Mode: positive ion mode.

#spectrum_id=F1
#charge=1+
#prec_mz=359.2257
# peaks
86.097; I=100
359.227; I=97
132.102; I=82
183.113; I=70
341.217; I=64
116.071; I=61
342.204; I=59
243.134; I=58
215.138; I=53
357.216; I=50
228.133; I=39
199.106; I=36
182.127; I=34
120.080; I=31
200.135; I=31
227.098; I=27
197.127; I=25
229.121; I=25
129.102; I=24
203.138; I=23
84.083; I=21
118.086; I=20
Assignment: C16H31N4O5+; most likely C16H30N4O5 as [M+H]+. No structure assigned. (p = 0.96). Retention 2.0 min.
Fragment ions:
  359.227 precursor
  342.204 C16H28N3O5+ (loss of NH3)
  341.217 C16H29N4O4+ (loss of H2O)
  243.134 C11H19N2O4+
  228.133 C10H18N3O3+
  215.138 C10H19N2O3+
  203.138 C9H19N2O3+
  199.106 C9H15N2O3+
  197.127 C10H17N2O2+
  183.113 C9H15N2O2+
  182.127 C9H16N3O+
  132.102 C6H14NO2+
  129.102 C6H13N2O+
  120.080 C8H10N+
  118.086 C5H12NO2+
  116.071 C5H10NO2+
  86.097 C5H12N+

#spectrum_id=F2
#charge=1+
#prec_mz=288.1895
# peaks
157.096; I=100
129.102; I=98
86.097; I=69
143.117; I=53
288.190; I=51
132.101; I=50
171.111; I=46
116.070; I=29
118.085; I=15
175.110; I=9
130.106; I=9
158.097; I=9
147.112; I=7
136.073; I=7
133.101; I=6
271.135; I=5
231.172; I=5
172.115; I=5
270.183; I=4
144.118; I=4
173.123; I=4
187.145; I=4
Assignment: C13H26N3O4+; most likely C13H25N3O4 as [M+H]+. No structure assigned. (p = 0.99). Retention 2.1 min.
Chance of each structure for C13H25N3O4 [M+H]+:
  16% Gly-Val-Leu, CC(C)CC(NC(=O)C(NC(=O)CN)C(C)C)C(=O)O
  11% Gly-Leu-Val, CC(C)CC(NC(=O)CN)C(=O)NC(C(=O)O)C(C)C
  9% Gly-Val-Ile, CCC(C)C(NC(=O)C(NC(=O)CN)C(C)C)C(=O)O
  7% Gly-Ile-Val, CCC(C)C(NC(=O)CN)C(=O)NC(C(=O)O)C(C)C
  57% other
Fragment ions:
  288.190 precursor
  270.183 C13H24N3O3+ (loss of H2O)
  175.110 C12H15O+
  171.111 C8H15N2O2+
  157.096 C7H13N2O2+
  147.112 C6H15N2O2+
  143.117 C7H15N2O+
  136.073 C8H10NO+
  133.101 C10H13+
  132.101 C6H14NO2+
  129.102 C6H13N2O+
  118.085 C5H12NO2+
  116.070 C5H10NO2+
  86.097 C5H12N+

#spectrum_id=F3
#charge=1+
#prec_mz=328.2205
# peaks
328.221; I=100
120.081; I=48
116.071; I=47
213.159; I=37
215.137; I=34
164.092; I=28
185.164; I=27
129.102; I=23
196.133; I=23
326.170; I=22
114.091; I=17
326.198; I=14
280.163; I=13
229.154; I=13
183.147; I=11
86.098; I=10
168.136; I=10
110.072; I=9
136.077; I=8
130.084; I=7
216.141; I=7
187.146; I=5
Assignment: C16H30N3O4+; most likely C16H29N3O4 as [M+H]+. No structure assigned. (p = 0.95). Retention 2.1 min.
Chance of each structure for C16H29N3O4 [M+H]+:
  6% Leu-Val-Pro, CC(C)CC(N)C(=O)NC(C(=O)N1CCCC1C(=O)O)C(C)C
  6% Ile-Val-Pro, CCC(C)C(N)C(=O)NC(C(=O)N1CCCC1C(=O)O)C(C)C
  88% other
Fragment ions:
  328.221 precursor
  280.163 C14H22N3O3+ (loss of C2H8O)
  229.154 C11H21N2O3+ (loss of C5H9NO)
  215.137 C10H19N2O3+
  213.159 C11H21N2O2+
  196.133 C11H18NO2+
  187.146 C14H19+
  185.164 C10H21N2O+
  183.147 C10H19N2O+
  168.136 C10H18NO+
  164.092 C6H14NO4+
  130.084 C6H12NO2+
  129.102 C6H13N2O+
  120.081 C8H10N+
  116.071 C5H10NO2+
  114.091 C6H12NO+
  86.098 C5H12N+

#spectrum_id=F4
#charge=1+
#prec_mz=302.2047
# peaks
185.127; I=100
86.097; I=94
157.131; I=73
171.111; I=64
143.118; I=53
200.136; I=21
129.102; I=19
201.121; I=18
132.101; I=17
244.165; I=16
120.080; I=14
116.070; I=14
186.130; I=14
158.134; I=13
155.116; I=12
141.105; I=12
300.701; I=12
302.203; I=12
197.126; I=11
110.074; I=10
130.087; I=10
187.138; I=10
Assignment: C14H28N3O4+; most likely C14H27N3O4 as [M+H]+. No structure assigned. (p = 0.94). Retention 2.1 min.
Chance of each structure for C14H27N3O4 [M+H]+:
  17% Ala-Leu-Val, CC(C)CC(NC(=O)C(C)N)C(=O)NC(C(=O)O)C(C)C
  9% Ala-Ile-Val, CCC(C)C(NC(=O)C(C)N)C(=O)NC(C(=O)O)C(C)C
  3% Ala-Val-Leu, CC(C)CC(NC(=O)C(NC(=O)C(C)N)C(C)C)C(=O)O
  71% other
Fragment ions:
  302.203 precursor
  244.165 C11H22N3O3+ (loss of C3H6O)
  201.121 C9H17N2O3+
  200.136 C9H18N3O2+
  197.126 C10H17N2O2+
  185.127 C9H17N2O2+
  171.111 C8H15N2O2+
  157.131 C8H17N2O+
  155.116 C8H15N2O+
  143.118 C7H15N2O+
  132.101 C6H14NO2+
  130.087 C6H12NO2+
  129.102 C6H13N2O+
  120.080 C8H10N+
  116.070 C5H10NO2+
  86.097 C5H12N+

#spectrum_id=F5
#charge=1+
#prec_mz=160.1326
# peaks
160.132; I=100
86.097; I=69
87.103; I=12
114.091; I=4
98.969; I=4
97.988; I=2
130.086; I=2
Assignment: Ion formula C8H18NO2+; adduct and structure open. (p = 1.00). Retention 2.1 min.
Fragment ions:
  160.132 precursor
  114.091 C6H12NO+ (loss of C2H6O)
  86.097 C5H12N+ (loss of C3H6O2)

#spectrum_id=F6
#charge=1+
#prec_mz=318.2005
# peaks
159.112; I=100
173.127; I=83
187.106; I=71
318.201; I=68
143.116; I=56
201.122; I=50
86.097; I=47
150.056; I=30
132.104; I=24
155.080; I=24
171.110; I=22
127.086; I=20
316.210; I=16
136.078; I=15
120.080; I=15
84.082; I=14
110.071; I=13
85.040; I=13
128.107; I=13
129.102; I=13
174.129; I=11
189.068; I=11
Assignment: C14H28N3O5+; most likely C14H27N3O5 as [M+H]+. No structure assigned. (p = 0.94). Retention 2.1 min.
Fragment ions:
  318.201 precursor
  201.122 C9H17N2O3+
  187.106 C8H15N2O3+
  173.127 C8H17N2O2+
  159.112 C7H15N2O2+
  155.080 C7H11N2O2+
  143.116 C7H15N2O+
  129.102 C6H13N2O+
  128.107 C7H14NO+
  127.086 C6H11N2O+
  120.080 C8H10N+
  110.071 C5H8N3+
  86.097 C5H12N+
  85.040 C3H5N2O+

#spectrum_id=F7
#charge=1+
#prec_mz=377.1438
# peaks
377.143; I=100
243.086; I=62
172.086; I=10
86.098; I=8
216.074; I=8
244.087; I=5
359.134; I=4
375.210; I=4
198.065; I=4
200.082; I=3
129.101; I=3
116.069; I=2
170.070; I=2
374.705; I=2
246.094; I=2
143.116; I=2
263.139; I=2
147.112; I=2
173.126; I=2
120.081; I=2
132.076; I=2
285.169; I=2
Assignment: Best structure, with high confidence: Riboflavin, Cc1cc2nc3c(=O)[nH]c(=O)nc-3n(CC(O)C(O)C(O)CO)c2cc1C (C17H20N4O6, [M+H]+). Class: Pteridines and derivatives. (p = 0.90). Retention 2.3 min.
Chance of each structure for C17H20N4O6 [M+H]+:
  90% Riboflavin, Cc1cc2nc3c(=O)[nH]c(=O)nc-3n(CC(O)C(O)C(O)CO)c2cc1C
  10% other
Fragment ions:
  377.143 precursor
  359.134 C17H19N4O5+ (loss of H2O)
  216.074 C11H10N3O2+
  200.082 C11H10N3O+
  198.065 C11H8N3O+
  172.086 C10H10N3+
  129.101 C6H13N2O+
  116.069 C5H10NO2+

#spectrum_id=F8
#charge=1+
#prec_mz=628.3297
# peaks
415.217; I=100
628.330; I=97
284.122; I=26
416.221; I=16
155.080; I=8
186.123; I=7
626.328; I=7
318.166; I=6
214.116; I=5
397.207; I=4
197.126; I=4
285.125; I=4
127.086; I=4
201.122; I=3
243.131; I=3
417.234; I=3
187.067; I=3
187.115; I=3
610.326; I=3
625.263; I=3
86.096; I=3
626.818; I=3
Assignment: C27H46N7O10+; most likely C27H45N7O10 as [M+H]+. No structure assigned. (p = 0.96). Retention 2.3 min.
Chance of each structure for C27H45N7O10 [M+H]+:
  8% CCC(C)C(NC(=O)C(CCC(=O)O)NC(=O)CNC(=O)C1CCCN1C(=O)C(NC(=O)C(N)CC(N)=O)C(C)C)C(=O)O (in silico)
  3% CC(C)CC(NC(=O)C(CCC(=O)O)NC(=O)CNC(=O)C1CCCN1C(=O)C(NC(=O)C(N)CC(N)=O)C(C)C)C(=O)O (in silico)
  89% other
Fragment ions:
  186.123 C8H16N3O2+
  155.080 C7H11N2O2+
  127.086 C6H11N2O+

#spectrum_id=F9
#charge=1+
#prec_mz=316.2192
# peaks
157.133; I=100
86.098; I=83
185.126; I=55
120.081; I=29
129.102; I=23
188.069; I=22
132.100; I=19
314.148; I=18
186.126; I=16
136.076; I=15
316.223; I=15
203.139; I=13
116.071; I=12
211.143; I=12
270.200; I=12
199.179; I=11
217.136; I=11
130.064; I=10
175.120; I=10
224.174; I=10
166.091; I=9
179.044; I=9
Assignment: C15H30N3O4+; most likely C15H29N3O4 as [M+H]+. No structure assigned. (p = 0.92). Retention 2.6 min.
Fragment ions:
  316.223 precursor
  224.174 C12H22N3O+ (loss of C3H8O3)
  211.143 C11H19N2O2+
  203.139 C9H19N2O3+
  199.179 C11H23N2O+
  186.126 C13H16N+
  185.126 C9H17N2O2+
  157.133 C8H17N2O+
  136.076 C8H10NO+
  132.100 C6H14NO2+
  130.064 C9H8N+
  129.102 C6H13N2O+
  120.081 C8H10N+
  116.071 C5H10NO2+
  86.098 C5H12N+

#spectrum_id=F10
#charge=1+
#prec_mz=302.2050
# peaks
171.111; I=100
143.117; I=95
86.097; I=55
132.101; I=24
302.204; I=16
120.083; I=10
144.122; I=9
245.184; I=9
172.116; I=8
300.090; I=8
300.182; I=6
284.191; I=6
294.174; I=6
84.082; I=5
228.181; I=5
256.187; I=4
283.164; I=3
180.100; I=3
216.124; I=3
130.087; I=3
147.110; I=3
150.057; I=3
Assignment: C14H28N3O4+; most likely C14H27N3O4 as [M+H]+. No structure assigned. (p = 0.94). Retention 2.6 min.
Chance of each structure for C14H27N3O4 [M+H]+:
  17% Gly-Ile-Ile, CCC(C)C(NC(=O)C(NC(=O)CN)C(C)CC)C(=O)O
  5% Gly-Leu-Ile, CCC(C)C(NC(=O)C(CC(C)C)NC(=O)CN)C(=O)O
  4% Gly-Ile-Leu, CCC(C)C(NC(=O)CN)C(=O)NC(CC(C)C)C(=O)O
  74% other
Fragment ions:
  302.204 precursor
  245.184 C12H25N2O3+ (loss of C2H3NO)
  171.111 C8H15N2O2+
  143.117 C7H15N2O+
  132.101 C6H14NO2+
  86.097 C5H12N+
  84.082 C5H10N+

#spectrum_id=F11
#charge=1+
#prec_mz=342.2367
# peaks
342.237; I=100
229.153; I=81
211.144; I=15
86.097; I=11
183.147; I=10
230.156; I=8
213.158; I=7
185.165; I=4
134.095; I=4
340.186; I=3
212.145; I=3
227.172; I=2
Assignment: Level 3: C17H31N3O4 | [M+H]+ | diprotin A or isomer | CCC(C)C(N)C(=O)N1CCCC1C(=O)NC(C(=O)O)C(C)CC. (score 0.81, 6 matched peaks). Retention 2.6 min.
Fragment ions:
  342.237 precursor
  229.153 C11H21N2O3+
  211.144 C11H19N2O2+
  183.147 C10H19N2O+
  86.097 C5H12N+

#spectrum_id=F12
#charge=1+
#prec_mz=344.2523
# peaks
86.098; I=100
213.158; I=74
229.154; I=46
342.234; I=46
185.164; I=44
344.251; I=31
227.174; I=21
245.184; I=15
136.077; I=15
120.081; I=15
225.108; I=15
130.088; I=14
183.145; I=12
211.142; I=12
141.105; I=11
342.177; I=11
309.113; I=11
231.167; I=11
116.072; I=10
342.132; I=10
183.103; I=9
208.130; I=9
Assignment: C17H34N3O4+; most likely C17H33N3O4 as [M+H]+. No structure assigned. (p = 0.93). Retention 2.8 min.
Fragment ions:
  344.251 precursor
  245.184 C12H25N2O3+ (loss of C5H9NO)
  231.167 C11H23N2O3+
  229.154 C11H21N2O3+
  227.174 C12H23N2O2+
  213.158 C11H21N2O2+
  211.142 C11H19N2O2+
  208.130 C7H18N3O4+
  185.164 C10H21N2O+
  183.103 C10H15O3+
  136.077 C8H10NO+
  120.081 C8H10N+
  116.072 C5H10NO2+
  86.098 C5H12N+

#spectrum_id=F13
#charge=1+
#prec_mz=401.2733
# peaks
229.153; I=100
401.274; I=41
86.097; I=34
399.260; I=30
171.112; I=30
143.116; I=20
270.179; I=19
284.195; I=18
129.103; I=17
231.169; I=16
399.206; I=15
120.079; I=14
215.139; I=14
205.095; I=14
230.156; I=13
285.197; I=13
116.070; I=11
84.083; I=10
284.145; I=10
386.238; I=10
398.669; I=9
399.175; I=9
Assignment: C19H37N4O5+; most likely C19H36N4O5 as [M+H]+. No structure assigned. (p = 0.91). Retention 2.8 min.
Fragment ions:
  401.274 precursor
  285.197 C18H25N2O+
  284.195 C14H26N3O3+
  284.145 C14H22NO5+
  270.179 C13H24N3O3+
  231.169 C11H23N2O3+
  229.153 C11H21N2O3+
  215.139 C10H19N2O3+
  205.095 C11H13N2O2+
  171.112 C8H15N2O2+
  143.116 C7H15N2O+
  129.103 C6H13N2O+
  120.079 C8H10N+
  116.070 C5H10NO2+
  86.097 C5H12N+

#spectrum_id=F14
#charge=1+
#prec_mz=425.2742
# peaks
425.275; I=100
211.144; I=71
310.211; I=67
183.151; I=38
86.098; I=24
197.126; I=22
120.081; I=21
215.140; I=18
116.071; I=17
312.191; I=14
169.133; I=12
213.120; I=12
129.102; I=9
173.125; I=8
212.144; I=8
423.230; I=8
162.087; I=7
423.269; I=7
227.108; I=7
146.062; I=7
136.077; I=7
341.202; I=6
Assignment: C21H37N4O5+; most likely C21H36N4O5 as [M+H]+. No structure assigned. (p = 0.95). Retention 2.9 min.
Chance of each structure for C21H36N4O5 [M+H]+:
  9% CC(C)CC(N)C(=O)N1CCCC1C(=O)NC(C(=O)N1CCCC1C(=O)O)C(C)C (in silico)
  3% CCC(C)C(N)C(=O)N1CCCC1C(=O)NC(C(=O)N1CCCC1C(=O)O)C(C)C (in silico)
  88% other
Fragment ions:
  425.275 precursor
  341.202 C17H29N2O5+ (loss of C4H8N2)
  310.211 C16H28N3O3+
  227.108 C15H15O2+
  212.144 C15H18N+
  211.144 C11H19N2O2+
  169.133 C9H17N2O+
  162.087 C5H12N3O3+
  136.077 C8H10NO+
  129.102 C6H13N2O+
  120.081 C8H10N+
  116.071 C5H10NO2+

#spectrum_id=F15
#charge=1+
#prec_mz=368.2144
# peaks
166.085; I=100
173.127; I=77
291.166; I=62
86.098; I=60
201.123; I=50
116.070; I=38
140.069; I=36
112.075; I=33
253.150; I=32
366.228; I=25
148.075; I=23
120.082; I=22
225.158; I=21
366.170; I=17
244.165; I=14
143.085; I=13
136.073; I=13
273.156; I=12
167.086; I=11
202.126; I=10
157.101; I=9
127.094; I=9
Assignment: C18H30N3O5+; most likely C18H29N3O5 as [M+H]+. No structure assigned. Class: Polypeptides. (p = 0.90). Retention 2.9 min.
Chance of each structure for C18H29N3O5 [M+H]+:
  9% CCC(C)C(NC(=O)C1CCCN1C(C)=O)C(=O)N1CCCC1C(=O)O (in silico)
  5% CC(=O)N1CCCC1C(=O)NC(CC(C)C)C(=O)N1CCCC1C(=O)O (in silico)
  86% other
Fragment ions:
  291.166 C16H23N2O3+ (loss of C2H7NO2)
  244.165 C11H22N3O3+
  225.158 C12H21N2O2+
  201.123 C9H17N2O3+
  173.127 C8H17N2O2+
  166.085 C9H12NO2+
  157.101 C12H13+
  148.075 C9H10NO+
  143.085 C11H11+
  140.069 C7H10NO2+
  120.082 C8H10N+
  116.070 C5H10NO2+
  112.075 C6H10NO+
  86.098 C5H12N+

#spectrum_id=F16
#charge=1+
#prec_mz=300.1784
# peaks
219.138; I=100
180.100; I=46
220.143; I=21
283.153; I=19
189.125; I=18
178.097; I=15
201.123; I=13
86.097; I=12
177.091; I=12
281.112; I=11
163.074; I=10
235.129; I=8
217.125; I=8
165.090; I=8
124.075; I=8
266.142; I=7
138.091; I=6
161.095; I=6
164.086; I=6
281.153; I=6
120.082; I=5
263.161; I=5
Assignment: Ion formula C15H26NO5+; adduct and structure open. (p = 1.00). Retention 3.1 min.
Fragment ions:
  283.153 C15H23O5+ (loss of NH3)
  235.129 C14H19O3+ (loss of CH7NO2)
  219.138 C14H19O2+ (loss of CH7NO3)
  189.125 C13H17O+
  180.100 C10H14NO2+
  165.090 C10H13O2+
  163.074 C10H11O2+
  161.095 C11H13O+

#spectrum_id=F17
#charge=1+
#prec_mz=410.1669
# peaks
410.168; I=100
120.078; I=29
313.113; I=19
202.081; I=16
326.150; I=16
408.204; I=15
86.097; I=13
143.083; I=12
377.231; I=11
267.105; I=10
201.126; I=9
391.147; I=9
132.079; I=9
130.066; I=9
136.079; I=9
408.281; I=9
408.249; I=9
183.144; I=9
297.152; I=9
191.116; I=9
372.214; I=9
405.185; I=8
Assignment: C20H25N3NaO5+; most likely C20H25N3O5 as [M+Na]+. No structure assigned. This ion alone may not settle the call. (p = 0.92). Retention 3.1 min.
Fragment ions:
  410.168 precursor
  130.066 C9H8N+
  86.097 C5H12N+

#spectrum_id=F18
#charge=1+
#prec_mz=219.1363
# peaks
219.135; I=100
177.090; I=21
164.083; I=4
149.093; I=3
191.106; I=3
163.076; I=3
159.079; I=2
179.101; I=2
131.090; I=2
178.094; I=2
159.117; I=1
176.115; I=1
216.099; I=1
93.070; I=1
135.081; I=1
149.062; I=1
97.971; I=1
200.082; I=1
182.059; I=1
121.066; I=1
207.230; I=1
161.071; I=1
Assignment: Ion formula C14H19O2+; adduct and structure open. (p = 0.99). Retention 3.1 min.
Chance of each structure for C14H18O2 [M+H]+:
  6% 2,2,7,7-tetramethyl-3,6-dihydrofuro[3,2-g][1]benzofuran, CC1(C)Cc2ccc3c(c2O1)OC(C)(C)C3
  5% 3,8-dimethyl-2,3,4,7,8,9-hexahydropyrano[2,3-g]chromene, CC1COc2cc3c(cc2C1)OCC(C)C3
  4% 2,2-dimethyl-7-(2-methylprop-2-enoxy)-3H-1-benzofuran, C=C(C)COc1cccc2c1OC(C)(C)C2
  85% other
Fragment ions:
  219.135 precursor
  191.106 C12H15O2+ (loss of C2H4)
  177.090 C11H13O2+ (loss of C3H6)
  163.076 C10H11O2+ (loss of C4H8)
  159.117 C12H15+ (loss of C2H4O2)
  159.079 C11H11O+ (loss of C3H8O)
  135.081 C9H11O+ (loss of C5H8O)
  121.066 C8H9O+ (loss of C6H10O)
  93.070 C7H9+

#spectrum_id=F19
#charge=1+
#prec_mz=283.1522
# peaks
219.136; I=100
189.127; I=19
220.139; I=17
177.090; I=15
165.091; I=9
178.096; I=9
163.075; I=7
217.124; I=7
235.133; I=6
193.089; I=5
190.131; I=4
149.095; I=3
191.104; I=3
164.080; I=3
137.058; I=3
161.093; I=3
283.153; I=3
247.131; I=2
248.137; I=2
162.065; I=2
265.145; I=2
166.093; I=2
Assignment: C15H23O5+; most likely C15H22O5 as [M+H]+. No structure assigned. (p = 0.97). Retention 3.1 min.
Fragment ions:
  283.153 precursor
  235.133 C14H19O3+ (loss of CH4O2)
  219.136 C14H19O2+ (loss of CH2O2 + H2O)
  189.127 C13H17O+ (loss of C2H6O4)
  177.090 C11H13O2+
  165.091 C10H13O2+
  163.075 C10H11O2+

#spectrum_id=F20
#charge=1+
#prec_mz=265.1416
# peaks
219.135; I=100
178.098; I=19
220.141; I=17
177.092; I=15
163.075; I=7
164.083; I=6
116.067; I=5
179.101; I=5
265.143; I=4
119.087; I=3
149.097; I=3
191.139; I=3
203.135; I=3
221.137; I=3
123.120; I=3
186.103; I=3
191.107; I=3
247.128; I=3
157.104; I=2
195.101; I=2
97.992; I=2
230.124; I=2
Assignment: Ion formula C15H21O4+; adduct and structure open. (p = 1.00). Retention 3.1 min.
Fragment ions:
  265.143 precursor
  219.135 C14H19O2+ (loss of CH2O2)
  177.092 C11H13O2+ (loss of C4H8O2)
  163.075 C10H11O2+

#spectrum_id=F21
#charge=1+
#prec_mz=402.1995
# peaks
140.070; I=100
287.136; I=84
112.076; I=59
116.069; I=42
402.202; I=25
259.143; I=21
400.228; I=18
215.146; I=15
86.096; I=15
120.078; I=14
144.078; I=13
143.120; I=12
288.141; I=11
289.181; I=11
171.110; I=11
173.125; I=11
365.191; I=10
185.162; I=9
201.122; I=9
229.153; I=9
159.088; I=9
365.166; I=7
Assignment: C21H28N3O5+; most likely C21H27N3O5 as [M+H]+. No structure assigned. (p = 0.92). Retention 3.2 min.
Chance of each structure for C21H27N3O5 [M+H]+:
  23% CC(=O)N1CCCC1C(=O)NC(Cc1ccccc1)C(=O)N1CCCC1C(=O)O (in silico)
  77% other
Fragment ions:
  402.202 precursor
  289.181 C18H25O3+
  287.136 C16H19N2O3+
  259.143 C15H19N2O2+
  229.153 C11H21N2O3+
  201.122 C9H17N2O3+
  185.162 C10H21N2O+
  171.110 C8H15N2O2+
  140.070 C7H10NO2+
  116.069 C5H10NO2+
  112.076 C6H10NO+
  86.096 C5H12N+

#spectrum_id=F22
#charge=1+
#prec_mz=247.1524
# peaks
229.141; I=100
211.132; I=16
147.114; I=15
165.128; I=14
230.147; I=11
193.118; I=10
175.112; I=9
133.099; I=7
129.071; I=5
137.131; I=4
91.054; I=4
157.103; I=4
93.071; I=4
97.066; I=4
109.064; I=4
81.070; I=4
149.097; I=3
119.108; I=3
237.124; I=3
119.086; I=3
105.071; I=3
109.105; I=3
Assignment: C12H23O5+; most likely C12H22O5 as [M+H]+. No structure assigned. (p = 0.95). Retention 3.3 min.
Chance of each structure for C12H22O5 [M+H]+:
  30% 3-hydroxydodecanedioic acid, O=C(O)CCCCCCCCC(O)CC(=O)O
  5% 6-hydroxydodecanedioic acid, O=C(O)CCCCCC(O)CCCCC(=O)O
  5% 5-hydroxydodecanedioic acid, O=C(O)CCCCCCC(O)CCCC(=O)O
  5% 4-hydroxydodecanedioic acid, O=C(O)CCCCCCCC(O)CCC(=O)O (in silico)
  55% other
Fragment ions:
  229.141 C12H21O4+ (loss of H2O)
  211.132 C12H19O3+ (loss of 2 H2O)
  175.112 C12H15O+ (loss of H8O4)
  165.128 C11H17O+ (loss of CH6O4)
  137.131 C10H17+
  133.099 C10H13+
  129.071 C10H9+
  91.054 C7H7+

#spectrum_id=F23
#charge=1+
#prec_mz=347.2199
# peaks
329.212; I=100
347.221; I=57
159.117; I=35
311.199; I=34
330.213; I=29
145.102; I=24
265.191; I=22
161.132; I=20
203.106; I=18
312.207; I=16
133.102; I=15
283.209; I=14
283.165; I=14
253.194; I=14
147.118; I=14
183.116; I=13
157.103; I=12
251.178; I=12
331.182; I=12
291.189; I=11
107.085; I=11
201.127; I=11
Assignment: Ion formula C21H31O4+; adduct and structure open. (p = 1.00). Retention 3.4 min.
Chance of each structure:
  23% CC12CCC(O)CC1=CCC1C2CCC2(C)C1CC1OC12C(=O)CO as [M+H]+
  10% CC12CCC(O)CC1=CCC1C2CCC2(C)C3C4COC12OC3CO4 as [M+H]+
  4% 3a,11b,21-Trihydroxy-20-oxo-5b-pregnan-18-al, CC12CCC(O)CC1CCC1C2C(O)CC2(C=O)C(C(=O)CO)CCC12 as [M+H-H2O]+
  63% other
Fragment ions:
  347.221 precursor
  329.212 C21H29O3+ (loss of H2O)
  311.199 C21H27O2+ (loss of 2 H2O)
  283.165 C19H23O2+ (loss of C2H8O2)
  253.194 C19H25+ (loss of C2H6O4)
  251.178 C19H23+ (loss of C2H8O4)
  203.106 C13H15O2+
  201.127 C14H17O+
  183.116 C14H15+
  161.132 C12H17+
  159.117 C12H15+
  145.102 C11H13+
  133.102 C10H13+
  107.085 C8H11+

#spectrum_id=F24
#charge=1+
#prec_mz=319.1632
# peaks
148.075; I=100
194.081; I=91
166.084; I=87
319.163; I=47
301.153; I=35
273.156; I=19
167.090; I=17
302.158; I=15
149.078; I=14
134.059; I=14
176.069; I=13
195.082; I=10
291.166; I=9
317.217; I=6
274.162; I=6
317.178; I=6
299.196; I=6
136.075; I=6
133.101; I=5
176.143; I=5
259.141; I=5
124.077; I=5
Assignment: C17H23N2O4+; most likely C17H22N2O4 as [M+H]+. No structure assigned. (p = 0.94). Retention 3.5 min.
Fragment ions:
  319.163 precursor
  301.153 C17H21N2O3+ (loss of H2O)
  291.166 C16H23N2O3+ (loss of CO)
  273.156 C16H21N2O2+ (loss of CH2O2)
  259.141 C15H19N2O2+ (loss of C2H4O2)
  194.081 C10H12NO3+
  176.143 C12H18N+
  176.069 C10H10NO2+
  166.084 C9H12NO2+
  148.075 C9H10NO+
  136.075 C8H10NO+
  134.059 C8H8NO+
  133.101 C10H13+
  124.077 C7H10NO+

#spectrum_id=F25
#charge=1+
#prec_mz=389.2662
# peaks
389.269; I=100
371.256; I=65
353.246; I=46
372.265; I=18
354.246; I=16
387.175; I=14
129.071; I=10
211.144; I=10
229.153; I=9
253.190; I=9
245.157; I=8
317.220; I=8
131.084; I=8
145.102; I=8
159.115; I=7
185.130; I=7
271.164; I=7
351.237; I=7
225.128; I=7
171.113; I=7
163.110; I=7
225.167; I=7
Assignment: Ion formula C24H37O4+; adduct and structure open. (p = 0.99). Retention 3.7 min.
Chance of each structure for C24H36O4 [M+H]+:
  10% 3,12-Diketocholanic acid, CC(CCC(=O)O)C1CCC2C3CCC4CC(=O)CCC4(C)C3CC(=O)C12C
  3% 3,11-Dioxo-5beta-cholan-24-oic Acid, CC(CCC(=O)O)C1CCC2C3CCC4CC(=O)CCC4(C)C3C(=O)CC12C
  87% other
Fragment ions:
  389.269 precursor
  371.256 C24H35O3+ (loss of H2O)
  353.246 C24H33O2+ (loss of 2 H2O)
  185.130 C14H17+
  163.110 C11H15O+
  159.115 C12H15+
  145.102 C11H13+
  131.084 C10H11+
  129.071 C10H9+

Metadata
Source: Mus musculus
Instrument: maXis
Preparation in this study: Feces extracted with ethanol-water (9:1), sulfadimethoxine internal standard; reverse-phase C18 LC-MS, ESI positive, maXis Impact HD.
Genotype: Iga knockout
Treatment: high-fat diet
Strain: FVB
Time: 5 months
Method: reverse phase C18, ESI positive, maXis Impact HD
Health: FVB, NASH driven HCC, no IgA
Material: feces
Extract: ethanol-water (9:1)
Antibiotics: none
Data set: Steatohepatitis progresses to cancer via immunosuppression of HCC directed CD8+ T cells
